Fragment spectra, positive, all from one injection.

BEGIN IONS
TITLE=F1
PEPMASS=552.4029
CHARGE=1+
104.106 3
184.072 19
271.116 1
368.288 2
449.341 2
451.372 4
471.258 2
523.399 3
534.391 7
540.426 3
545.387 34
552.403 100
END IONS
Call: LPC 20:0, C28H58NO7P, [M+H]+; lysophosphatidylcholine by its class-specific fragments. RT 3.2 min.
Peak formulas, by exact mass: m/z 104.106 C5H14NO+ | m/z 184.072 C5H15NO4P+ | m/z 534.391 C28H57NO6P+ (loss of H2O) | m/z 552.403 C28H59NO7P+ (precursor)

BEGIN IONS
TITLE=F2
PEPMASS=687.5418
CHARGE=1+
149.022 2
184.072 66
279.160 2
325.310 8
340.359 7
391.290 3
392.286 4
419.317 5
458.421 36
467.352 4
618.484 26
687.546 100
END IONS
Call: Level 3: SM 33:2;O2 | C38H75N2O6P | [M+H]+. Sum composition; the individual chains are not resolved. RT 4.8 min.
Peak formulas, by exact mass: m/z 184.072 C5H15NO4P+ | m/z 325.310 C21H41O2+ | m/z 618.484 C34H69NO6P+ (loss of C4H7N) | m/z 687.546 C38H76N2O6P+ (precursor)

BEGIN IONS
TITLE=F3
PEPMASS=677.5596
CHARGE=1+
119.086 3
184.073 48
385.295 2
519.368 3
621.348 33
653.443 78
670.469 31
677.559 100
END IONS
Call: Fragments are those of a sphingomyelin. Mass fits SM 32:0;O2, C37H77N2O6P, as [M+H]+. RT 5.3 min.
Peak formulas, by exact mass: m/z 119.086 C9H11+ | m/z 184.073 C5H15NO4P+ | m/z 677.559 C37H78N2O6P+ (precursor)

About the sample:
Run type: pooled QC
Method: QTOF positive mode
Title: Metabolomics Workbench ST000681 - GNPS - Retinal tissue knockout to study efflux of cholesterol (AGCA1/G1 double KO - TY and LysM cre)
